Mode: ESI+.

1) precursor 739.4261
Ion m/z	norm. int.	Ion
85.0290	41.99	C4H5O2+
97.0289	10.55	C5H5O2+
127.0391	17.75	C6H7O3+
145.0496	33.11	C6H9O4+
215.1793	11.50	C16H23+
253.1950	20.34	C19H25+
255.2106	100.00	C19H27+
273.2212	28.56	C19H29O+
379.2997	9.29	C27H39O+
397.3099	26.07	C27H41O2+
415.3206	14.25	C27H43O3+
435.2741	9.35	C25H39O6+
577.3733	33.69	C33H53O8+
739.4261	20.41	C39H63O13+ (precursor)
Interpretation: Composition C39H63O13+; not identified further. Likely class: Steroids and steroid derivatives. Eluted at 303 s.

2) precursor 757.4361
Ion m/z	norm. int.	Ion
85.0289	43.95	C4H5O2+
127.0391	20.51	C6H7O3+
145.0496	38.48	C6H9O4+
241.1949	22.22	C18H25+
255.2106	100.00	C19H27+
259.2054	11.90	C18H27O+
273.2212	32.57	C19H29O+
283.2419	15.81	C21H31+
397.3099	18.05	C27H41O2+
415.3204	20.86	C27H43O3+
433.3310	16.41	C27H45O4+
435.2739	12.41	C25H39O6+
577.3728	13.10	C33H53O8+
595.3845	22.60	C33H55O9+
Interpretation: Ion C39H65O14+, likely [M+H]+ of C39H64O14; structure open. Likely class: Steroids and steroid derivatives. Eluted at 304 s.

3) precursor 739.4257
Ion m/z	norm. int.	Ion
85.0290	28.59	C4H5O2+
97.0288	7.80	C5H5O2+
127.0391	12.30	C6H7O3+
145.0496	26.78	C6H9O4+
147.1169	5.80	C11H15+
163.0602	6.11	C6H11O5+
253.1946	4.14	C19H25+
255.2106	100.00	C19H27+
273.2212	26.00	C19H29O+
397.3098	9.88	C27H41O2+
415.3211	5.09	C27H43O3+
435.2742	7.45	C25H39O6+
577.3741	9.59	C33H53O8+
739.4264	7.18	C39H63O13+ (precursor)
Interpretation: Composition C39H63O13+; not identified further. Likely class: Steroids and steroid derivatives. Eluted at 304 s.

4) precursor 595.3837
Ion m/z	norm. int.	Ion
85.0290	6.88	C4H5O2+
113.0600	3.71
127.0391	3.01
145.0495	4.40	C6H9O4+
147.1168	5.72	C11H15+
255.2106	100.00	C19H27+
273.2211	25.20	C19H29O+
397.3101	5.77	C27H41O2+
415.3201	4.29	C27H43O3+
433.3315	4.58	C27H45O4+
435.2742	13.72	C25H39O6+
519.3318	5.04	C30H47O7+
577.3735	17.44	C33H53O8+
595.3846	6.29	C33H55O9+ (precursor)
Interpretation: Ion C33H55O9+, likely [M+H]+ of C33H54O9; structure open. Likely class: Steroids and steroid derivatives. Eluted at 304 s.

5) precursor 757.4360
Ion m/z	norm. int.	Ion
85.0290	21.61	C4H5O2+
97.0288	5.40	C5H5O2+
127.0391	10.91	C6H7O3+
145.0496	23.94	C6H9O4+
147.1166	4.90	C11H15+
163.0601	5.93	C6H11O5+
255.2106	100.00	C19H27+
273.2212	29.52	C19H29O+
397.3099	14.89	C27H41O2+
415.3206	12.90	C27H43O3+
433.3310	5.95	C27H45O4+
435.2740	12.27	C25H39O6+
577.3733	13.02	C33H53O8+
595.3848	11.46	C33H55O9+
Interpretation: Ion C39H65O14+, likely [M+H]+ of C39H64O14; structure open. Likely class: Steroids and steroid derivatives. Eluted at 305 s.

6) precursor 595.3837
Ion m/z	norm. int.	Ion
85.0291	7.11	C4H5O2+
113.0601	4.26	C6H9O2+
127.0391	3.01
145.0493	5.46	C6H9O4+
147.1169	4.73	C11H15+
255.2107	100.00	C19H27+
273.2213	33.59	C19H29O+
397.3094	6.34	C27H41O2+
415.3214	5.18	C27H43O3+
433.3309	8.18	C27H45O4+
435.2738	15.26	C25H39O6+
519.3307	4.87	C30H47O7+
577.3737	17.96	C33H53O8+
595.3865	7.20	C33H55O9+ (precursor)
Interpretation: Composition C33H55O9+; not identified further. Likely class: Steroids and steroid derivatives. Eluted at 306 s.

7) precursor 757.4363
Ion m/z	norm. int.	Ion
85.0289	26.49	C4H5O2+
97.0290	7.29	C5H5O2+
127.0392	12.19	C6H7O3+
145.0494	21.46	C6H9O4+
147.1166	6.42	C11H15+
163.0600	6.58	C6H11O5+
255.2107	100.00	C19H27+
273.2213	34.03	C19H29O+
397.3105	15.58	C27H41O2+
415.3206	9.49	C27H43O3+
433.3306	5.69	C27H45O4+
435.2735	14.83	C25H39O6+
577.3776	13.10
595.3890	12.47
Interpretation: Ion C39H65O14+, likely [M+H]+ of C39H64O14; structure open. Likely class: Steroids and steroid derivatives. Eluted at 306 s.

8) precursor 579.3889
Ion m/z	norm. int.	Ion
69.0706	4.32	C5H9+
85.0289	6.66	C4H5O2+
115.0756	11.05	C6H11O2+
145.0496	4.10	C6H9O4+
147.1167	3.11	C11H15+
161.1326	4.00
167.1068	6.39
255.2107	54.15	C19H27+
273.2212	100.00	C19H29O+
285.2576	3.04	C21H33+
417.3362	31.62
435.2742	3.53	C25H39O6+
579.3897	11.52	C33H55O8+ (precursor)
Interpretation: Formula C33H54O8, ion [M+H]+. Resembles Timosaponin a1 (CC1CCC2(OC1)OC1CC3C4CCC5CC(OC6OC(CO)C(O)C(O)C6O)CCC5(C)C4CCC3(C)C1C2C) but not peak for peak; possibly an isomer. Class: Lipids and lipid-like molecules / Steroids and steroid derivatives. Eluted at 306 s.

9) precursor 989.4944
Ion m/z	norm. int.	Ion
85.0290	21.75	C4H5O2+
97.0288	7.20	C5H5O2+
109.0287	6.45	C6H5O2+
115.0756	8.42	C6H11O2+
127.0391	17.00	C6H7O3+
145.0496	20.00	C6H9O4+
147.1169	5.52	C11H15+
231.0500	4.05	C9H11O7+
255.2106	100.00	C19H27+
273.2213	33.69	C19H29O+
399.3256	5.81	C27H43O2+
417.3367	5.50	C27H45O3+
435.2744	5.87	C25H39O6+
989.4948	4.25	C48H77O21+ (precursor)
Interpretation: Composition C48H77O21+; not identified further. Eluted at 306 s.

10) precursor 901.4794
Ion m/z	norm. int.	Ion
127.0391	4.87	C6H7O3+
145.0496	12.65	C6H9O4+
147.1169	3.60
163.0601	3.41
255.2105	100.00	C19H27+
273.2212	34.91	C19H29O+
397.3098	4.67	C27H41O2+
399.3258	3.17
415.3201	3.34
435.2740	10.64	C25H39O6+
577.3724	3.07
597.3256	4.32	C31H49O11+
739.4261	3.26
901.4792	26.39	C45H73O18+ (precursor)
Interpretation: Composition C45H73O18+; not identified further. Likely class: Steroids and steroid derivatives. Eluted at 306 s.
Chance of each structure: C=C(CCC1=C(C)C2C(CC3C4CCC5CC(OC6OC(CO)C(O)C(O)C6OC6OC(CO)C(O)C(O)C6O)CCC5(C)C4CCC32C)O1)COC1OC(CO)C(O)C(O)C1O as [M+H]+: 0.08; C=C(CCC1(O)OC2CC3C4CCC5CC(OC6OC(CO)C(OC7OC(CO)C(O)C(O)C7O)C(O)C6O)CCC5(C)C4CCC3(C)C2C1C)COC1OC(CO)C(O)C(O)C1O as [M+H-H2O]+: 0.04; other: 0.88

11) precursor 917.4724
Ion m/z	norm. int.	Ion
85.0290	12.85	C4H5O2+
97.0289	3.36
127.0392	6.65	C6H7O3+
129.0549	5.38	C6H9O3+
145.0496	13.40	C6H9O4+
147.1167	3.32
255.2107	68.31	C19H27+
273.2213	22.40	C19H29O+
413.3048	3.51
431.3151	4.00	C27H43O4+
435.2747	4.71	C25H39O6+
755.4211	100.00	C39H63O14+
Interpretation: Composition C45H73O19+; not identified further. Likely class: Steroids and steroid derivatives. Eluted at 307 s.

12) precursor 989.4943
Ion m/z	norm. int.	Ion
85.0289	21.19	C4H5O2+
97.0287	6.89	C5H5O2+
109.0290	4.26	C6H5O2+
115.0757	8.00	C6H11O2+
127.0391	15.64	C6H7O3+
145.0496	19.07	C6H9O4+
147.1168	5.55	C11H15+
231.0494	5.43	C9H11O7+
255.2106	100.00	C19H27+
273.2210	33.52	C19H29O+
285.2578	3.54
399.3260	6.92	C27H43O2+
417.3362	6.08	C27H45O3+
435.2738	7.18	C25H39O6+
Interpretation: Composition C48H77O21+; not identified further. Eluted at 307 s.

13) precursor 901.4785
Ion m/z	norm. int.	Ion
127.0391	6.49	C6H7O3+
145.0496	15.33	C6H9O4+
253.1951	6.33	C19H25+
255.2106	100.00	C19H27+
271.2055	5.36	C19H27O+
273.2211	37.62	C19H29O+
379.3001	4.07	C27H39O+
397.3100	13.50	C27H41O2+
415.3205	10.14	C27H43O3+
435.2745	13.92	C25H39O6+
577.3737	9.30	C33H53O8+
597.3259	4.35	C31H49O11+
739.4272	7.37	C39H63O13+
901.4794	22.88	C45H73O18+ (precursor)
Interpretation: Composition C45H73O18+; not identified further. Likely class: Steroids and steroid derivatives. Eluted at 308 s.
Chance of each structure: C=C(CCC1=C(C)C2C(CC3C4CCC5CC(OC6OC(CO)C(O)C(O)C6OC6OC(CO)C(O)C(O)C6O)CCC5(C)C4CCC32C)O1)COC1OC(CO)C(O)C(O)C1O as [M+H]+: 0.08; C=C(CCC1(O)OC2CC3C4CCC5CC(OC6OC(CO)C(OC7OC(CO)C(O)C(O)C7O)C(O)C6O)CCC5(C)C4CCC3(C)C2C1C)COC1OC(CO)C(O)C(O)C1O as [M+H-H2O]+: 0.04; other: 0.88

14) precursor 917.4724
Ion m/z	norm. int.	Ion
83.0862	4.87	C6H11+
85.0290	30.62	C4H5O2+
97.0288	9.52	C5H5O2+
127.0393	18.38	C6H7O3+
129.0913	14.40	C7H13O2+
145.0496	32.50	C6H9O4+
147.1172	4.94	C11H15+
255.2106	100.00	C19H27+
273.2212	38.75	C19H29O+
285.2584	5.22	C21H33+
413.3046	5.51	C27H41O3+
435.2739	10.20	C25H39O6+
597.3275	7.71	C31H49O11+
755.4217	91.41	C39H63O14+
Interpretation: Composition C45H73O19+; not identified further. Likely class: Steroids and steroid derivatives. Eluted at 308 s.

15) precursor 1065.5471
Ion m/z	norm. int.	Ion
85.0289	41.70	C4H5O2+
97.0292	10.52	C5H5O2+
127.0389	23.18	C6H7O3+
145.0496	47.49	C6H9O4+
163.0390	32.96	C9H7O3+
163.0604	13.31	C6H11O5+
255.2102	100.00	C19H27+
273.2215	52.73	C19H29O+
399.3255	27.00	C27H43O2+
417.3358	41.55	C27H45O3+
435.2744	9.93	C25H39O6+
579.3887	31.30
741.4424	11.12	C39H65O13+
746.2913	9.64
Interpretation: Composition C51H85O23+; not identified further. Likely class: Steroids and steroid derivatives. Eluted at 308 s.

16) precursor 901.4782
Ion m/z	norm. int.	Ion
127.0391	7.31	C6H7O3+
145.0496	16.56	C6H9O4+
253.1950	8.74	C19H25+
255.2106	100.00	C19H27+
271.2054	10.06	C19H27O+
273.2212	38.53	C19H29O+
379.2997	6.95	C27H39O+
397.3100	23.16	C27H41O2+
415.3202	17.64	C27H43O3+
435.2744	12.55	C25H39O6+
577.3732	9.94	C33H53O8+
597.3264	5.60	C31H49O11+
739.4252	12.92	C39H63O13+
901.4802	20.92	C45H73O18+ (precursor)
Interpretation: Composition C45H73O18+; not identified further. Likely class: Steroids and steroid derivatives. Eluted at 309 s.
Chance of each structure: C=C(CCC1=C(C)C2C(CC3C4CCC5CC(OC6OC(CO)C(O)C(O)C6OC6OC(CO)C(O)C(O)C6O)CCC5(C)C4CCC32C)O1)COC1OC(CO)C(O)C(O)C1O as [M+H]+: 0.08; C=C(CCC1(O)OC2CC3C4CCC5CC(OC6OC(CO)C(OC7OC(CO)C(O)C(O)C7O)C(O)C6O)CCC5(C)C4CCC3(C)C2C1C)COC1OC(CO)C(O)C(O)C1O as [M+H-H2O]+: 0.04; other: 0.88

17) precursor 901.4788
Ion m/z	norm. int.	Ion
127.0391	8.11	C6H7O3+
145.0496	17.64	C6H9O4+
253.1949	8.51	C19H25+
255.2106	100.00	C19H27+
271.2057	7.18	C19H27O+
273.2211	44.12	C19H29O+
379.2995	7.04	C27H39O+
397.3098	27.66	C27H41O2+
415.3208	19.64	C27H43O3+
435.2741	12.29	C25H39O6+
577.3733	13.17	C33H53O8+
597.3249	5.50	C31H49O11+
739.4256	15.92	C39H63O13+
901.4786	19.89	C45H73O18+ (precursor)
Interpretation: Composition C45H73O18+; not identified further. Likely class: Steroids and steroid derivatives. Eluted at 310 s.
Chance of each structure: C=C(CCC1=C(C)C2C(CC3C4CCC5CC(OC6OC(CO)C(O)C(O)C6OC6OC(CO)C(O)C(O)C6O)CCC5(C)C4CCC32C)O1)COC1OC(CO)C(O)C(O)C1O as [M+H]+: 0.08; C=C(CCC1(O)OC2CC3C4CCC5CC(OC6OC(CO)C(OC7OC(CO)C(O)C(O)C7O)C(O)C6O)CCC5(C)C4CCC3(C)C2C1C)COC1OC(CO)C(O)C(O)C1O as [M+H-H2O]+: 0.04; other: 0.88

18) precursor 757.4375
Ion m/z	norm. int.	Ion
85.0290	19.45	C4H5O2+
97.0289	5.00	C5H5O2+
127.0391	10.90	C6H7O3+
131.0704	4.79	C6H11O3+
145.0496	20.41	C6H9O4+
147.1168	5.38	C11H15+
255.2107	100.00	C19H27+
273.2213	33.18	C19H29O+
285.2575	4.61	C21H33+
397.3104	12.24	C27H41O2+
415.3210	13.66	C27H43O3+
433.3313	10.82	C27H45O4+
435.2743	10.57	C25H39O6+
595.3848	14.70	C33H55O9+
Interpretation: Ion C39H65O14+, likely [M+H]+ of C39H64O14; structure open. Likely class: Steroids and steroid derivatives. Eluted at 310 s.

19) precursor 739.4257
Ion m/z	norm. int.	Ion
85.0290	27.81	C4H5O2+
113.0600	12.11	C6H9O2+
127.0391	13.21	C6H7O3+
145.0496	17.99	C6H9O4+
161.1325	11.61	C12H17+
253.1951	32.62	C19H25+
255.2106	100.00	C19H27+
271.2057	16.33	C19H27O+
273.2212	24.05	C19H29O+
397.3103	17.44	C27H41O2+
415.3206	12.09	C27H43O3+
433.2588	20.84	C25H37O6+
435.2740	50.20	C25H39O6+
577.3734	21.68	C33H53O8+
Interpretation: Composition C39H63O13+; not identified further. Likely class: Steroids and steroid derivatives. Eluted at 310 s.

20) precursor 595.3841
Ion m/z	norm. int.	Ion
85.0291	11.91	C4H5O2+
85.0655	4.83	C5H9O+
127.0392	5.15	C6H7O3+
145.0493	4.66	C6H9O4+
147.1169	6.71	C11H15+
241.1948	5.10	C18H25+
255.2107	100.00	C19H27+
273.2215	39.65	C19H29O+
397.3095	7.60	C27H41O2+
415.3213	12.68	C27H43O3+
433.3311	41.46	C27H45O4+
435.2733	10.79	C25H39O6+
577.3737	5.01	C33H53O8+
595.3886	9.03	C33H55O9+ (precursor)
Interpretation: Composition C33H55O9+; not identified further. Likely class: Steroids and steroid derivatives. Eluted at 311 s.

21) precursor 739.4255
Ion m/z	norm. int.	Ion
85.0290	37.62	C4H5O2+
113.0599	11.64	C6H9O2+
115.0756	18.71	C6H11O2+
127.0391	16.67	C6H7O3+
145.0496	18.59	C6H9O4+
157.1013	15.09	C12H13+
161.1325	12.23	C12H17+
253.1951	100.00	C19H25+
255.2107	100.00	C19H27+
271.2056	48.22	C19H27O+
273.2212	24.08	C19H29O+
433.2587	34.89	C25H37O6+
435.2742	54.59	C25H39O6+
577.3735	44.60	C33H53O8+
Interpretation: Composition C39H63O13+; not identified further. Likely class: Steroids and steroid derivatives. Eluted at 311 s.

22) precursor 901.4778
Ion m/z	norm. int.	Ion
127.0392	8.61	C6H7O3+
145.0496	18.31	C6H9O4+
163.0600	5.18	C6H11O5+
253.1956	8.19	C19H25+
255.2105	100.00	C19H27+
271.2061	6.29	C19H27O+
273.2211	42.16	C19H29O+
379.2993	7.13	C27H39O+
397.3099	29.83	C27H41O2+
415.3201	22.58	C27H43O3+
435.2740	12.42	C25H39O6+
577.3730	12.67	C33H53O8+
739.4244	17.29	C39H63O13+
901.4804	19.37	C45H73O18+ (precursor)
Interpretation: Composition C45H73O18+; not identified further. Likely class: Steroids and steroid derivatives. Eluted at 312 s.
Chance of each structure: C=C(CCC1=C(C)C2C(CC3C4CCC5CC(OC6OC(CO)C(O)C(O)C6OC6OC(CO)C(O)C(O)C6O)CCC5(C)C4CCC32C)O1)COC1OC(CO)C(O)C(O)C1O as [M+H]+: 0.08; C=C(CCC1(O)OC2CC3C4CCC5CC(OC6OC(CO)C(OC7OC(CO)C(O)C(O)C7O)C(O)C6O)CCC5(C)C4CCC3(C)C2C1C)COC1OC(CO)C(O)C(O)C1O as [M+H-H2O]+: 0.04; other: 0.88

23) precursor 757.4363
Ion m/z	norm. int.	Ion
85.0290	79.15	C4H5O2+
97.0290	16.02	C5H5O2+
127.0391	38.79	C6H7O3+
145.0496	74.22	C6H9O4+
163.0599	17.75	C6H11O5+
241.1950	66.89	C18H25+
253.1953	20.57	C19H25+
255.2106	43.07	C19H27+
259.2056	26.25	C18H27O+
283.2421	41.04	C21H31+
397.3098	33.25	C27H41O2+
415.3205	38.13	C27H43O3+
433.3314	100.00	C27H45O4+
595.3843	26.51	C33H55O9+
Interpretation: Ion C39H65O14+, likely [M+H]+ of C39H64O14; structure open. Likely class: Steroids and steroid derivatives. Eluted at 312 s.

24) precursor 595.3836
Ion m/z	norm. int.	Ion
85.0290	9.46	C4H5O2+
99.0808	7.37	C6H11O+
115.0758	5.88	C6H11O2+
241.1950	23.17	C18H25+
255.2105	13.88	C19H27+
259.2058	24.01	C18H27O+
271.2058	8.69	C19H27O+
283.2420	18.48	C21H31+
301.2524	8.34	C21H33O+
385.3105	11.38	C26H41O2+
397.3103	6.76	C27H41O2+
415.3206	24.46	C27H43O3+
433.3313	100.00	C27H45O4+
595.3842	6.77	C33H55O9+ (precursor)
Interpretation: Ion C33H55O9+, likely [M+H]+ of C33H54O9; structure open. Likely class: Steroids and steroid derivatives. Eluted at 312 s.

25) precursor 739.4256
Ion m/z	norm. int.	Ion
85.0290	13.32	C4H5O2+
97.0288	3.86
113.0600	6.79	C6H9O2+
123.0807	3.62
127.0392	5.85	C6H7O3+
145.0496	7.70	C6H9O4+
147.1168	6.47	C11H15+
165.0910	4.75	C10H13O2+
253.1951	3.96
255.2106	100.00	C19H27+
257.2262	3.59
273.2212	23.52	C19H29O+
435.2741	13.24	C25H39O6+
577.3734	9.31	C33H53O8+
Interpretation: Composition C39H63O13+; not identified further. Likely class: Steroids and steroid derivatives. Eluted at 313 s.

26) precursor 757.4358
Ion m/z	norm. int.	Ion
85.0290	7.62	C4H5O2+
109.1018	3.67
127.0392	3.03
145.0497	5.63	C6H9O4+
255.2106	17.03	C19H27+
273.2212	6.40	C19H29O+
397.3091	11.49	C27H41O2+
415.3208	5.92	C27H43O3+
433.3313	100.00	C27H45O4+
577.3727	3.17
595.3829	5.03	C33H55O9+
Interpretation: Ion C39H65O14+, likely [M+H]+ of C39H64O14; structure open. Likely class: Steroids and steroid derivatives. Eluted at 314 s.

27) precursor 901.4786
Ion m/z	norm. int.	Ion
127.0391	8.21	C6H7O3+
145.0495	18.63	C6H9O4+
253.1948	6.46	C19H25+
255.2105	100.00	C19H27+
271.2055	5.11	C19H27O+
273.2212	40.99	C19H29O+
379.2994	9.61	C27H39O+
397.3098	34.64	C27H41O2+
415.3204	25.68	C27H43O3+
435.2743	11.21	C25H39O6+
577.3716	13.39	C33H53O8+
597.3284	4.80	C31H49O11+
739.4265	20.83	C39H63O13+
901.4727	21.26	C45H73O18+ (precursor)
Interpretation: Composition C45H73O18+; not identified further. Likely class: Steroids and steroid derivatives. Eluted at 314 s.
Chance of each structure: C=C(CCC1=C(C)C2C(CC3C4CCC5CC(OC6OC(CO)C(O)C(O)C6OC6OC(CO)C(O)C(O)C6O)CCC5(C)C4CCC32C)O1)COC1OC(CO)C(O)C(O)C1O as [M+H]+: 0.08; C=C(CCC1(O)OC2CC3C4CCC5CC(OC6OC(CO)C(OC7OC(CO)C(O)C(O)C7O)C(O)C6O)CCC5(C)C4CCC3(C)C2C1C)COC1OC(CO)C(O)C(O)C1O as [M+H-H2O]+: 0.04; other: 0.88

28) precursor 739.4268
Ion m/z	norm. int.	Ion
85.0290	12.29	C4H5O2+
113.0600	8.23	C6H9O2+
123.0808	3.96
127.0393	5.66	C6H7O3+
145.0499	7.82	C6H9O4+
147.1170	6.80	C11H15+
165.0909	4.41	C10H13O2+
255.2106	100.00	C19H27+
257.2256	3.41
273.2211	24.01	C19H29O+
379.2987	3.48
397.3119	3.22
435.2740	13.42	C25H39O6+
577.3742	9.94	C33H53O8+
Interpretation: Composition C39H63O13+; not identified further. Likely class: Steroids and steroid derivatives. Eluted at 314 s.

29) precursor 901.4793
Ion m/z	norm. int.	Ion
127.0392	7.92	C6H7O3+
145.0496	20.79	C6H9O4+
253.1951	8.92	C19H25+
255.2106	100.00	C19H27+
271.2054	5.15	C19H27O+
273.2213	43.46	C19H29O+
379.2997	9.25	C27H39O+
397.3097	38.57	C27H41O2+
415.3209	28.00	C27H43O3+
435.2739	13.27	C25H39O6+
577.3738	14.90	C33H53O8+
597.3240	4.87	C31H49O11+
739.4247	23.11	C39H63O13+
901.4734	20.59	C45H73O18+ (precursor)
Interpretation: Composition C45H73O18+; not identified further. Likely class: Steroids and steroid derivatives. Eluted at 315 s.
Chance of each structure: C=C(CCC1=C(C)C2C(CC3C4CCC5CC(OC6OC(CO)C(O)C(O)C6OC6OC(CO)C(O)C(O)C6O)CCC5(C)C4CCC32C)O1)COC1OC(CO)C(O)C(O)C1O as [M+H]+: 0.08; C=C(CCC1(O)OC2CC3C4CCC5CC(OC6OC(CO)C(OC7OC(CO)C(O)C(O)C7O)C(O)C6O)CCC5(C)C4CCC3(C)C2C1C)COC1OC(CO)C(O)C(O)C1O as [M+H-H2O]+: 0.04; other: 0.88

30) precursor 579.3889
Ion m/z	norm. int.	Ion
69.0706	9.49	C5H9+
85.0290	9.77	C4H5O2+
109.0651	4.60
115.0757	7.89	C6H11O2+
127.0388	6.50	C6H7O3+
145.0492	8.70	C6H9O4+
147.1169	6.97	C11H15+
161.1324	4.65
167.1065	6.87
255.2106	100.00	C19H27+
273.2211	99.66	C19H29O+
417.3363	27.27
435.2740	8.69	C25H39O6+
579.3904	17.42	C33H55O8+ (precursor)
Interpretation: Tentative: Timosaponin a1 (C33H54O8, [M+H]+), CC1CCC2(OC1)OC1CC3C4CCC5CC(OC6OC(CO)C(O)C(O)C6O)CCC5(C)C4CCC3(C)C1C2C, or a close isomer. Class: Lipids and lipid-like molecules / Steroids and steroid derivatives. Eluted at 315 s.

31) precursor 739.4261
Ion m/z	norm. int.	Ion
113.0599	4.83	C6H9O2+
123.0808	3.51
127.0392	3.36
145.0497	5.83	C6H9O4+
147.1169	4.33	C11H15+
165.0910	6.00	C10H13O2+
255.2105	100.00	C19H27+
257.2262	4.05	C19H29+
273.2212	29.10	C19H29O+
379.3003	5.49	C27H39O+
397.3112	5.53	C27H41O2+
435.2738	22.81	C25H39O6+
577.3739	27.25	C33H53O8+
739.4252	14.00	C39H63O13+ (precursor)
Interpretation: Composition C39H63O13+; not identified further. Likely class: Steroids and steroid derivatives. Eluted at 315 s.

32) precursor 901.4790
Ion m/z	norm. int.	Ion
127.0391	9.99	C6H7O3+
145.0496	20.58	C6H9O4+
253.1953	8.56	C19H25+
255.2106	100.00	C19H27+
271.2056	5.52	C19H27O+
273.2212	41.97	C19H29O+
379.2989	10.25	C27H39O+
397.3098	43.48	C27H41O2+
415.3203	25.68	C27H43O3+
435.2732	10.88	C25H39O6+
577.3734	14.28	C33H53O8+
597.3246	6.50	C31H49O11+
739.4249	25.81	C39H63O13+
901.4788	18.27	C45H73O18+ (precursor)
Interpretation: Composition C45H73O18+; not identified further. Likely class: Steroids and steroid derivatives. Eluted at 316 s.
Chance of each structure: C=C(CCC1=C(C)C2C(CC3C4CCC5CC(OC6OC(CO)C(O)C(O)C6OC6OC(CO)C(O)C(O)C6O)CCC5(C)C4CCC32C)O1)COC1OC(CO)C(O)C(O)C1O as [M+H]+: 0.08; C=C(CCC1(O)OC2CC3C4CCC5CC(OC6OC(CO)C(OC7OC(CO)C(O)C(O)C7O)C(O)C6O)CCC5(C)C4CCC3(C)C2C1C)COC1OC(CO)C(O)C(O)C1O as [M+H-H2O]+: 0.04; other: 0.88

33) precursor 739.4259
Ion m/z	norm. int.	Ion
113.0600	4.66	C6H9O2+
145.0496	7.56	C6H9O4+
147.1169	5.09	C11H15+
165.0909	4.85	C10H13O2+
253.1952	5.47	C19H25+
255.2106	100.00	C19H27+
271.2056	5.11	C19H27O+
273.2212	27.15	C19H29O+
379.2997	5.22	C27H39O+
397.3103	8.14	C27H41O2+
433.2584	15.99	C25H37O6+
435.2742	22.79	C25H39O6+
577.3735	31.05	C33H53O8+
739.4262	17.27	C39H63O13+ (precursor)
Interpretation: Composition C39H63O13+; not identified further. Likely class: Steroids and steroid derivatives. Eluted at 317 s.

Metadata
Source: Gaultheria procumbens
Mass spectrometer: Orbitrap Fusion
Setting: botanical garden, adult live plants
Material: stem
Dataset: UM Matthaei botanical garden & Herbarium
